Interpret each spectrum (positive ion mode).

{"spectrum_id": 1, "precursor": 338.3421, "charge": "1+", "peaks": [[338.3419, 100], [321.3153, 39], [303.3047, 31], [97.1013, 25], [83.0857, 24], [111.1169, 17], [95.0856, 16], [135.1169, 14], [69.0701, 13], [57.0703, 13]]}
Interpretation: Lipid FA 22:1 amide (C22H43NO, [M+H]+), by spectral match. Belongs to fatty acid amide.
Peaks:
57.0703: C4H9+
69.0701: C5H9+
83.0857: C6H11+
95.0856: C7H11+
97.1013: C7H13+
111.1169: C8H15+
135.1169: C10H15+
303.3047: C22H39+ loss of H2O + NH3
321.3153: C22H41O+ loss of NH3
338.3419: C22H44NO+ precursor

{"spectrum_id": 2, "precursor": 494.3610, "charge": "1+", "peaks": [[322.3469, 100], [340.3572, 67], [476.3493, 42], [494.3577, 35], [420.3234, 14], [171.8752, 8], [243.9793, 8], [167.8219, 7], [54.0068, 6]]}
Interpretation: Lipid LPE O-20:1 (C25H52NO6P, [M+H]+); chains and positions are not fixed.
Peaks:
322.3469: C22H44N+
340.3572: C22H46NO+
420.3234: C22H47NO4P+ loss of C3H6O2
476.3493: C25H51NO5P+ loss of H2O
494.3577: C25H53NO6P+ precursor

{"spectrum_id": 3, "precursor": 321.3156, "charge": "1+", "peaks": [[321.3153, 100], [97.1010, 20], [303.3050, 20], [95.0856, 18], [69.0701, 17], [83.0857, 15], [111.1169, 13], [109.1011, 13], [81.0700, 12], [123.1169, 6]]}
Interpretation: Composition C22H41O+; not identified further.
Peaks:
69.0701: C5H9+
81.0700: C6H9+
83.0857: C6H11+
95.0856: C7H11+
97.1010: C7H13+
109.1011: C8H13+
111.1169: C8H15+
123.1169: C9H15+
303.3050: C22H39+ loss of H2O
321.3153: C22H41O+ precursor

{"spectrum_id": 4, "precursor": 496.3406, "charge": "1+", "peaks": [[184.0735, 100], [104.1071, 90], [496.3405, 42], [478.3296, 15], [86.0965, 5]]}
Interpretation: LPC 16:0, C24H50NO7P, [M+H]+; lysophosphatidylcholine by its class-specific fragments.
Peaks:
86.0965: C5H12N+
104.1071: C5H14NO+
184.0735: C5H15NO4P+
478.3296: C24H49NO6P+ loss of H2O
496.3405: C24H51NO7P+ precursor

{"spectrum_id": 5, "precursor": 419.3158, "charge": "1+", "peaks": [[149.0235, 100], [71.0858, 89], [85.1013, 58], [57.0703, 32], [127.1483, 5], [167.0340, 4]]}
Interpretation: Formula C26H42O4 ([M+H]+), rings plus double bonds: 6. No structure assigned.
Peaks:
57.0703: C4H9+
71.0858: C5H11+
85.1013: C6H13+
127.1483: C9H19+
149.0235: C8H5O3+
167.0340: C8H7O4+

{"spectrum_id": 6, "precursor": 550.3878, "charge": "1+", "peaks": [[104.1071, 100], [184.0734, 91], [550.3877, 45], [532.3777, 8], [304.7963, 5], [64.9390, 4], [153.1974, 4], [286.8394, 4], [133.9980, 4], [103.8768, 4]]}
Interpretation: [M+H]+ of LPC 20:1, C28H56NO7P (rule-based lipid annotation).
Peaks:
104.1071: C5H14NO+
184.0734: C5H15NO4P+
532.3777: C28H55NO6P+ loss of H2O
550.3877: C28H57NO7P+ precursor

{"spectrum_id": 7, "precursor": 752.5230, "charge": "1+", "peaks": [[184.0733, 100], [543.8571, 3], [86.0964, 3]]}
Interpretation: [M+H]+ of PC 34:5, C42H74NO8P (rule-based lipid annotation).
Peaks:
184.0733: C5H15NO4P+

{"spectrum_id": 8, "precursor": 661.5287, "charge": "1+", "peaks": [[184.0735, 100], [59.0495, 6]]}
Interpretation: SM 31:1;O2, C36H73N2O6P, [M+H]+; sphingomyelin by its class-specific fragments.
Peaks:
59.0495: C3H7O+
184.0735: C5H15NO4P+

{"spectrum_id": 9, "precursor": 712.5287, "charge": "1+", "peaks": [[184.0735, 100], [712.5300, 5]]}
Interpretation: Lipid: PC O-32:4 (C40H74NO7P, [M+H]+).
Peaks:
184.0735: C5H15NO4P+
712.5300: C40H75NO7P+ precursor

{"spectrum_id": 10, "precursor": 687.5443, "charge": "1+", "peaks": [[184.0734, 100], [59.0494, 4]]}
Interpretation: sphingomyelin; SM 33:2;O2; C38H75N2O6P; [M+H]+.
Peaks:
184.0734: C5H15NO4P+

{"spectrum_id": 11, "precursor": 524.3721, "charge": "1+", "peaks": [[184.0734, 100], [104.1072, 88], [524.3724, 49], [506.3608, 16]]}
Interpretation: [M+H]+ of LPC 18:0, C26H54NO7P (rule-based lipid annotation).
Peaks:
104.1072: C5H14NO+
184.0734: C5H15NO4P+
506.3608: C26H53NO6P+ loss of H2O
524.3724: C26H55NO7P+ precursor

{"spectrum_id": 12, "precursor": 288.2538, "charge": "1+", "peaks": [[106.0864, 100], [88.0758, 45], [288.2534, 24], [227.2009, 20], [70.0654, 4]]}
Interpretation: Lauryl diethanolamide, CCCCCCCCCCCC(=O)N(CCO)CCO or a close isomer (C16H33NO3, [M+H]+). Class: Fatty Acyls.
Structure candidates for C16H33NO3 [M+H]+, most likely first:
0.16 Lauryl diethanolamide, CCCCCCCCCCCC(=O)N(CCO)CCO
0.84 not listed
Peaks:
70.0654: C4H8N+
88.0758: C4H10NO+
106.0864: C4H12NO2+
227.2009: C14H27O2+ loss of C2H7NO
288.2534: C16H34NO3+ precursor

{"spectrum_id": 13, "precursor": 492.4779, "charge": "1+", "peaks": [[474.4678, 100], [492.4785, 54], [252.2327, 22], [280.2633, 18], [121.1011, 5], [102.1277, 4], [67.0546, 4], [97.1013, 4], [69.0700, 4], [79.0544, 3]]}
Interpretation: Best ion formula, uncertain: C32H62NO2+.
Peaks:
67.0546: C5H7+
97.1013: C7H13+
102.1277: C6H16N+
121.1011: C9H13+
252.2327: C16H30NO+
280.2633: C18H34NO+
474.4678: C32H60NO+ loss of H2O
492.4785: C32H62NO2+ precursor

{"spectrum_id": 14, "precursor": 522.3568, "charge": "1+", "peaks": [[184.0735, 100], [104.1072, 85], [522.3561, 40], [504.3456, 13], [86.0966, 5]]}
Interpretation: Lipid: LPC 18:1 (C26H52NO7P, [M+H]+).
Peaks:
86.0966: C5H12N+
104.1072: C5H14NO+
184.0735: C5H15NO4P+
504.3456: C26H51NO6P+ loss of H2O
522.3561: C26H53NO7P+ precursor

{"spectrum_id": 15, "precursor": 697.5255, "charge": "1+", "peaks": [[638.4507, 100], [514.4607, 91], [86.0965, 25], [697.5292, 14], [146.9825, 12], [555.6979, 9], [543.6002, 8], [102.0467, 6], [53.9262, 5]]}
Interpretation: Lipid SM 32:1;O2 (C37H75N2O6P, [M+Na]+); chains and positions are not fixed.
Peaks:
86.0965: C5H12N+
146.9825: C2H5NaO4P+
638.4507: C34H66NNaO6P+ loss of C3H9N
697.5292: C37H75N2NaO6P+ precursor

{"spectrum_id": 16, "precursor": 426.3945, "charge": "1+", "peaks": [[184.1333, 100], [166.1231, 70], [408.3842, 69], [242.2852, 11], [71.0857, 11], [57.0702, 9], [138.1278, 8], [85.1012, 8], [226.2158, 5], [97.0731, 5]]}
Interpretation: C26H52NO3+; most likely C26H51NO3 as [M+H]+. No structure assigned. Class: Fatty Acyls.
Structure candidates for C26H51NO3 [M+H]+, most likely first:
0.20 CCCCCCCCCCCCCCCCNC(=O)CCCCCCCCC(=O)O (in silico)
0.80 not listed
Peaks:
57.0702: C4H9+
71.0857: C5H11+
85.1012: C6H13+
138.1278: C9H16N+
166.1231: C10H16NO+
184.1333: C10H18NO2+
226.2158: C14H28NO+
242.2852: C16H36N+
408.3842: C26H50NO2+ loss of H2O

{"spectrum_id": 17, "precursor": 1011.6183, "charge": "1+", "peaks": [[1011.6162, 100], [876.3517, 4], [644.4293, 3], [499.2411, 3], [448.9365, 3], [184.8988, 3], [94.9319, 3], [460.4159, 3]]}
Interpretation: No annotation.

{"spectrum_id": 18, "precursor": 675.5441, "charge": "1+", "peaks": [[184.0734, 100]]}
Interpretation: C37H76N2O6P+; most likely C37H75N2O6P as [M+H]+. No structure assigned.
Peaks:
184.0734: C5H15NO4P+

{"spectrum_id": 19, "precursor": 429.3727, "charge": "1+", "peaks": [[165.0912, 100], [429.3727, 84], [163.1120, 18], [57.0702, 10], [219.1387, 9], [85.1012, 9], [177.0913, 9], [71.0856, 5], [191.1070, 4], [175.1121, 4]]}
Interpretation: Composition C29H49O2+; not identified further. Class: Prenol lipids.
Structure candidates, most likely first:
0.12 Cc1c(C)c2c(c(C)c1O)C=CC(C)(CCCC(C)CCCC(C)CCCC(C)C)O2 as [M+H]+
0.09 Tocopherylquinone, CC1=C(C)C(=O)C(CCC(C)(O)CCCC(C)CCCC(C)CCCC(C)C)=C(C)C1=O as [M+H-H2O]+
0.04 Cc1c(C)c2c(c(C)c1O)CCC(C)(CCCC(C)CCCC(C)CCCC(C)(C)O)O2 as [M+H-H2O]+
0.03 13-hydroxy-alpha-tocopherol, Cc1c(C)c2c(c(C)c1O)CCC(C)(CCCC(C)CCCC(C)CCCC(C)CO)O2 as [M+H-H2O]+
0.72 not listed
Peaks:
57.0702: C4H9+
71.0856: C5H11+
85.1012: C6H13+
163.1120: C11H15O+
165.0912: C10H13O2+
175.1121: C12H15O+
177.0913: C11H13O2+
191.1070: C12H15O2+
219.1387: C14H19O2+
429.3727: C29H49O2+ precursor

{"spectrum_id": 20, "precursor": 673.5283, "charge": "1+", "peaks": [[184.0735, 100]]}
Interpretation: C37H74N2O6P+; most likely C37H73N2O6P as [M+H]+. No structure assigned. Class: Sphingolipids.
Peaks:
184.0735: C5H15NO4P+

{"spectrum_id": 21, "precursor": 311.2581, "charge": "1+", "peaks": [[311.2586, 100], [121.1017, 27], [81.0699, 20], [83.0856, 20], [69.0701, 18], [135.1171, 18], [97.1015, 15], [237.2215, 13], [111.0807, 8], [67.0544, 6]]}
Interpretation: Composition C19H35O3+; not identified further. Class: Glycerolipids. May be an in-source fragment.
Peaks:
67.0544: C5H7+
69.0701: C5H9+
81.0699: C6H9+
83.0856: C6H11+
97.1015: C7H13+
111.0807: C7H11O+
121.1017: C9H13+
135.1171: C10H15+
237.2215: C16H29O+ loss of C3H6O2
311.2586: C19H35O3+ precursor

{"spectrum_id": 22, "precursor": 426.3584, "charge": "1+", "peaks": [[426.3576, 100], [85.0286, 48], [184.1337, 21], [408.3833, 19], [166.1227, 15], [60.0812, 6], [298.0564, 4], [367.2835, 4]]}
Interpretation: Lipid: CAR 18:1 (C25H47NO4, [M+H]+).
Peaks:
60.0812: C3H10N+
85.0286: C4H5O2+
166.1227: C10H16NO+
184.1337: C10H18NO2+
367.2835: C22H39O4+ loss of C3H9N
426.3576: C25H48NO4+ precursor

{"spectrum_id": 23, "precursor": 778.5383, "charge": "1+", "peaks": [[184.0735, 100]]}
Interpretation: PC 36:6, C44H76NO8P, [M+H]+; phosphatidylcholine by its class-specific fragments.
Peaks:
184.0735: C5H15NO4P+

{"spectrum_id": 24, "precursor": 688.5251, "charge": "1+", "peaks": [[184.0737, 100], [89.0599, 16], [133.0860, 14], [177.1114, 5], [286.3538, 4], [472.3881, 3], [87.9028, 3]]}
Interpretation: ether phosphatidylcholine; PC O-30:2; C38H74NO7P; [M+H]+.
Peaks:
184.0737: C5H15NO4P+

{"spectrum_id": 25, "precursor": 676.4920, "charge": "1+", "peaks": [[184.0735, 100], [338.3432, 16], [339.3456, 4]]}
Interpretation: Lipid: PC 28:1 (C36H70NO8P, [M+H]+). Only the total of carbons and double bonds is known.
Peaks:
184.0735: C5H15NO4P+
338.3432: C22H44NO+

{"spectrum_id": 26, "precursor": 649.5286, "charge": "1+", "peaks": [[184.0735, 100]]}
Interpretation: [M+H]+ of SM 30:0;O2, C35H73N2O6P (rule-based lipid annotation).
Peaks:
184.0735: C5H15NO4P+

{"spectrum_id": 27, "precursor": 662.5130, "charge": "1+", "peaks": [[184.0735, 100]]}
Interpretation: C36H73NO7P+; most likely C36H72NO7P as [M+H]+. No structure assigned. Class: Glycerophospholipids.
Peaks:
184.0735: C5H15NO4P+

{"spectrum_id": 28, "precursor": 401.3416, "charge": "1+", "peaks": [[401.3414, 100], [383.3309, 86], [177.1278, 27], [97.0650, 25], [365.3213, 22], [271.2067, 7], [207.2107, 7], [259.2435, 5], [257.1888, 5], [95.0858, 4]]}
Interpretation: Tentative: 7-alpha-hydroxy-4-cholesten-3-one (C27H44O2, [M+H]+), CC(C)CCCC(C)C1CCC2C3C(O)CC4=CC(=O)CCC4(C)C3CCC12C, or a close isomer. Class: Steroids and steroid derivatives.
Peaks:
95.0858: C7H11+
97.0650: C6H9O+
177.1278: C12H17O+
207.2107: C15H27+
271.2067: C19H27O+
365.3213: C27H41+ loss of 2 H2O
383.3309: C27H43O+ loss of H2O
401.3414: C27H45O2+ precursor

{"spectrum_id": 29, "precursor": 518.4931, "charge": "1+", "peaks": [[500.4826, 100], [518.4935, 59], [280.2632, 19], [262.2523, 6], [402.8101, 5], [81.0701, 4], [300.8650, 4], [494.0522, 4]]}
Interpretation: Best ion formula, uncertain: C34H64NO2+.
Peaks:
262.2523: C18H32N+
280.2632: C18H34NO+
500.4826: C34H62NO+ loss of H2O
518.4935: C34H64NO2+ precursor

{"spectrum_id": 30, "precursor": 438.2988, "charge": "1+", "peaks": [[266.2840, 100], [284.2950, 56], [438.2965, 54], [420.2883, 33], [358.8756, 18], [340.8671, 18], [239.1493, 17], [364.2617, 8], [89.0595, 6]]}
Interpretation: C21H44NO6P, [M+H]+: LPE O-16:1 or an isomer (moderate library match). Belongs to ether lysophosphatidylethanolamine. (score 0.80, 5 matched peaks).
Peaks:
266.2840: C18H36N+
284.2950: C18H38NO+
364.2617: C18H39NO4P+ loss of C3H6O2
420.2883: C21H43NO5P+ loss of H2O
438.2965: C21H45NO6P+ precursor

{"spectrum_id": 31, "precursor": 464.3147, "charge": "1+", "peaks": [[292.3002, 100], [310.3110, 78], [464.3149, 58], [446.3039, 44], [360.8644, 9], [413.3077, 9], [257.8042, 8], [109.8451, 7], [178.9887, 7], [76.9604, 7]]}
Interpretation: Lipid LPE O-18:2 (C23H46NO6P, [M+H]+); chains and positions are not fixed.
Peaks:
292.3002: C20H38N+
310.3110: C20H40NO+
446.3039: C23H45NO5P+ loss of H2O
464.3149: C23H47NO6P+ precursor

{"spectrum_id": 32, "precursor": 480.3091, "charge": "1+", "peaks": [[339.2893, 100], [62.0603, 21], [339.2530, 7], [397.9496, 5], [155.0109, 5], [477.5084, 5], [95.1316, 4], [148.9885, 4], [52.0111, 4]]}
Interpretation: Fragments are those of a lysophosphatidylethanolamine. Mass fits LPE 18:1, C23H46NO7P, as [M+H]+. The chain is known only by its carbons and double bonds.
Peaks:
62.0603: C2H8NO+
155.0109: C3H8O5P+
339.2530: C20H35O4+
339.2893: C21H39O3+

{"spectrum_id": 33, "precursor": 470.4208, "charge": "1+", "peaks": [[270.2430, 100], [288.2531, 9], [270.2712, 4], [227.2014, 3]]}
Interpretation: Composition C28H56NO4+; not identified further. Class: Fatty Acyls.
Peaks:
270.2430: C16H32NO2+
288.2531: C16H34NO3+

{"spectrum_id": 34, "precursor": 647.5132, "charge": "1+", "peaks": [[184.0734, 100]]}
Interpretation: Fragments are those of a sphingomyelin. Mass fits SM 30:1;O2, C35H71N2O6P, as [M+H]+. Sum composition; the individual chains are not resolved.
Peaks:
184.0734: C5H15NO4P+

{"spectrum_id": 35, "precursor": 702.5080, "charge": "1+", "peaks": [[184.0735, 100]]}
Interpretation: [M+H]+ of PC 30:2, C38H72NO8P (rule-based lipid annotation).
Peaks:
184.0735: C5H15NO4P+

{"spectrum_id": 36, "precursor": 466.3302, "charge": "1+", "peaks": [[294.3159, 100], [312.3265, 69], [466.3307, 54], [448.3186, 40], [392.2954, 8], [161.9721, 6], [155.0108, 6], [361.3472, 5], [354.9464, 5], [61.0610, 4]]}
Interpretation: C23H49NO6P+; most likely C23H48NO6P as [M+H]+. No structure assigned. Class: Glycerophospholipids.
Peaks:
155.0108: C3H8O5P+
294.3159: C20H40N+
312.3265: C20H42NO+
448.3186: C23H47NO5P+ loss of H2O
466.3307: C23H49NO6P+ precursor

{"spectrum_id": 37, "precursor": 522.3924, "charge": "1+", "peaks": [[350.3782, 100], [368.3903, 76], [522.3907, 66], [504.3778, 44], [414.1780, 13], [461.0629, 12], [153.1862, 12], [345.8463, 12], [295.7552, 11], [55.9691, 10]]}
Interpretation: No annotation.

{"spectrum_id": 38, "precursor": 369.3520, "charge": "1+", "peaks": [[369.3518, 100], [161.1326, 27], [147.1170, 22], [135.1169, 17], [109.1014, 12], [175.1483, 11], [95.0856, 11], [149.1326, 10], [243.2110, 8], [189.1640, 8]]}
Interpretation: Composition C27H45+; not identified further. Class: Steroids and steroid derivatives.
Peaks:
95.0856: C7H11+
109.1014: C8H13+
135.1169: C10H15+
147.1170: C11H15+
149.1326: C11H17+
161.1326: C12H17+
175.1483: C13H19+
189.1640: C14H21+
243.2110: C18H27+
369.3518: C27H45+ precursor

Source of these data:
Organism or sample type: Homo sapiens
Mass spectrometer: Thermo Q Exactive Orbitrap
Sample: strain: LNCaP AI; material: LNCaP AI cells; extract: butanol-methanol (1:1); method: positive polarity, reversed-phase C18; chromatography: Reversed phase; Acquity CSH C18 (100 x 2.1mm, 1.7um)
Dataset: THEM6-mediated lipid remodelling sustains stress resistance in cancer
